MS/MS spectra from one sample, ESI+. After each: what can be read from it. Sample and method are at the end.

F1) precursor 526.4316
strong (>30%): 133.0858 177.1119 327.1996 [C14H31O8+]
medium (5-30%): 111.1178 [C8H15+] 117.0893 [C6H13O2+] 134.0900 175.0929 178.1137 183.2100 [C13H27+] 221.1357 239.1447 265.1688 271.2636 [C17H35O2+] 283.1718 315.2835 465.3770 [C25H53O7+ (loss of C2H7NO)] 509.4051 [C27H57O8+ (loss of NH3)] 510.4066
C27H60NO8+; most likely C27H56O8 as [M+NH4]+. No structure assigned. Likely class: Organooxygen compounds. Confidence 1.00. Retention time: 9.2 min.
Possible structures for C27H56O8 [M+NH4]+ (probability): CCCCCCCCCCCCCOCCOCCOCCOCCOCCOCCOCCO 23%; CC(C)CCCCCCCCCCOCCOCCOCCOCCOCCOCCOCCO 15%; none of these 62%

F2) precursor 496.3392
strong (>30%): 184.0727 [C5H15NO4P+]
medium (5-30%): 104.1064 [C5H14NO+] 124.9990 [C2H6O4P+] 181.0283 185.0761 313.2686 496.3335 [C24H51NO7P+ precursor]
weak (<5%): 166.0622 258.1066 419.2553 [C21H40O6P+ (loss of C3H11NO)] 478.3289 [C24H49NO6P+ (loss of H2O)]
[M+H]+ of LPC 16:0, C24H50NO7P (rule-based lipid annotation). Retention time: 7.9 min.

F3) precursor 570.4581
strong (>30%): 133.0859 [C6H13O3+] 177.1113 [C8H17O4+] 371.2252 [C16H35O9+]
medium (5-30%): 117.0919 [C6H13O2+] 141.1644 [C10H21+] 175.0993 183.2077 184.2130 195.1199 221.1346 [C17H17+] 227.2353 [C15H31O+] 239.1453 [C17H19O+] 271.2614 [C17H35O2+] 315.2911 327.2010 [C14H31O8+] 491.2856 553.4325 [C29H61O9+ (loss of NH3)] 570.4611 [C29H64NO9+ precursor]
C29H64NO9+; most likely C29H60O9 as [M+NH4]+. No structure assigned. Likely class: Organooxygen compounds. Confidence 0.99. Retention time: 9.2 min.
Possible structures for C29H60O9 [M+NH4]+ (probability): CCCCCCCCCCCCCOCCOCCOCCOCCOCCOCCOCCOCCO 28%; CC(C)CCCCCCCCCCOCCOCCOCCOCCOCCOCCOCCOCCO 10%; none of these 62%

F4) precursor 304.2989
strong (>30%): 212.2358 [C14H30N+ (loss of C7H8)] 304.2985 [C21H38N+ precursor]
medium (5-30%): 91.0556 [C7H7+] 213.2388
weak (<5%): 92.0600
[M]+ of C21H38N: Benzododecinium, CCCCCCCCCCCC[N+](C)(C)Cc1ccccc1, or an isomer much like it. Likely class: Benzene and substituted derivatives. Confidence 0.97. Retention time: 7.6 min.
Possible structures for C21H38N [M]+ (probability): Benzododecinium, CCCCCCCCCCCC[N+](C)(C)Cc1ccccc1 97%; none of these 3%

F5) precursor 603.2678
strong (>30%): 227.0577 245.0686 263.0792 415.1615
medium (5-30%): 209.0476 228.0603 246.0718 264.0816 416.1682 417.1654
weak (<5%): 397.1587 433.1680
Not annotated. Retention time: 4.4 min.

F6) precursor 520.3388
strong (>30%): 184.0722 [C5H15NO4P+]
medium (5-30%): 104.1070 [C5H14NO+] 125.0008 [C2H6O4P+] 185.0736 337.2694 520.3385 [C26H51NO7P+ precursor]
weak (<5%): 258.1064
LPC 18:2, C26H50NO7P, [M+H]+; lysophosphatidylcholine by its class-specific fragments. The chain is known only by its carbons and double bonds. Retention time: 7.6 min.

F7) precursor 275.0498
strong (>30%): 194.0838 226.0736 275.0490 [C13H11N2O3S+ precursor]
medium (5-30%): 193.0752 [C13H9N2+ (loss of H2O3S)] 195.0898 211.0859 [C13H11N2O+ (loss of O2S)]
weak (<5%): 182.0827 196.0921 209.0695 210.0771 227.0755
Ensulizole, C13H10N2O3S, [M+H]+, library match (level 2). SMILES O=S(=O)(O)c1ccc2[nH]c(-c3ccccc3)nc2c1. Compound class: Organoheterocyclic compounds > Benzimidazoles. Retention time: 3.2 min.

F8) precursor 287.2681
strong (>30%): 226.2153 [C14H28NO+ (loss of C2H7NO)]
medium (5-30%): 227.2176 270.2405 [C16H32NO2+ (loss of NH3)]
C16H35N2O2+; most likely C16H34N2O2 as [M+H]+. No structure assigned. Confidence 0.99. Retention time: 6.1 min.
Possible structures for C16H34N2O2 [M+H]+ (probability): N-[2-(2-hydroxyethylamino)ethyl]dodecanamide, CCCCCCCCCCCC(=O)NCCNCCO 47%; N-(2-aminoethyl)-N-(2-hydroxyethyl)dodecanamide, CCCCCCCCCCCC(=O)N(CCN)CCO 5%; none of these 48%

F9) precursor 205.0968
strong (>30%): 115.0548 [C9H7+ (loss of C2H6N2O2)] 118.0656 [C8H8N+ (loss of C3H5NO2)] 143.0728 144.0802 [C10H10N+ (loss of CH3NO2)] 146.0596 [C9H8NO+ (loss of C2H5NO)]
medium (5-30%): 116.0582 117.0594 119.0681 127.0567 130.0649 [C9H8N+ indolylmethyl (quinolinium)] 132.0815 [C9H10N+ (loss of C2H3NO2)] 142.0644 [C10H8N+ (loss of CH5NO2)] 147.0617 159.0907 [C10H11N2+ tryptophan immonium] 170.0586 [C11H8NO+ (loss of H2O + NH3)] 171.0614 188.0693 [C11H10NO2+ (loss of NH3)]
weak (<5%): 144.0421
[M+H]+, C11H12N2O2, c1[nH]c2ccccc2c1CC(N)C(=O)O, Tryptophan [level 2] Stereochemistry is not determined. (Organoheterocyclic compounds > Indoles and derivatives). Retention time: 2.8 min.

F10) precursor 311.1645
strong (>30%): 135.0442 [C8H7O2+ methylenedioxybenzyl or methoxybenzoyl] 161.0962 [C11H13O+]
medium (5-30%): 162.0987 177.0537 [C10H9O3+] 311.1629 [C20H23O3+ precursor]
weak (<5%): 105.0694 136.0471 146.0720
Level 2: Avobenzone | C20H22O3 | [M+H]+ | COc1ccc(C(=O)CC(=O)c2ccc(C(C)(C)C)cc2)cc1. Compound class: Phenylpropanoids and polyketides / Linear 1,3-diarylpropanoids. Retention time: 9.5 min.

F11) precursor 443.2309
strong (>30%): 443.2310 [C28H31N2O3+ precursor]
medium (5-30%): 399.1680 [C25H23N2O3+ (loss of C3H8)] 400.1700
weak (<5%): 182.9845
The ion is C28H31N2O3+. Likely class: Benzopyrans. Confidence 0.94. Retention time: 6.9 min.

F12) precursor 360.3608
strong (>30%): 268.2979 [C18H38N+ (loss of C7H8)] 360.3604 [C25H46N+ precursor]
medium (5-30%): 91.0554 [C7H7+] 269.3008 310.3481 [C21H44N+ (loss of C4H2)] 340.3553
weak (<5%): 92.0606
[M]+ of C25H46N: Cetalkonium, CCCCCCCCCCCCCCCC[N+](C)(C)Cc1ccccc1, or an isomer much like it. Likely class: Benzene and substituted derivatives. Confidence 0.96. Retention time: 9.2 min.
Possible structures for C25H46N [M]+ (probability): Cetalkonium, CCCCCCCCCCCCCCCC[N+](C)(C)Cc1ccccc1 96%; none of these 4%

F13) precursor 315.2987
strong (>30%): 254.2470 [C16H32NO+ (loss of C2H7NO)]
medium (5-30%): 255.2496 298.2715 [C18H36NO2+ (loss of NH3)]
weak (<5%): 299.2777
C18H39N2O2+; most likely C18H38N2O2 as [M+H]+. No structure assigned. Confidence 0.99. Retention time: 6.9 min.
Possible structures for C18H38N2O2 [M+H]+ (probability): N-[2-(2-hydroxyethylamino)ethyl]tetradecanamide, CCCCCCCCCCCCCC(=O)NCCNCCO 30%; N-(2-aminoethyl)-N-(2-hydroxyethyl)tetradecanamide, CCCCCCCCCCCCCC(=O)N(CCN)CCO 7%; none of these 63%

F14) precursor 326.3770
strong (>30%): 326.3767 [C22H48N+ precursor]
medium (5-30%): 186.2201 [C12H28N+]
weak (<5%): 184.2050 [C12H26N+] 187.2246
[M]+ of C22H48N: Didecyl-dimethylammonium, CCCCCCCCCC[N+](C)(C)CCCCCCCCCC, or an isomer much like it. Likely class: Organonitrogen compounds. Confidence 0.96. Retention time: 8.8 min.
Possible structures for C22H48N [M]+ (probability): Didecyl-dimethylammonium, CCCCCCCCCC[N+](C)(C)CCCCCCCCCC 96%; none of these 4%

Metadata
Source given for the study: Homo sapiens
Mass spectrometer: maXis
Preparation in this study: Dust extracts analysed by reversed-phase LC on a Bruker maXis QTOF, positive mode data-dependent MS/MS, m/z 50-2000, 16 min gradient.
Health: no asthma
Material: child mattress dust
Title: Mattress Dust
Accession: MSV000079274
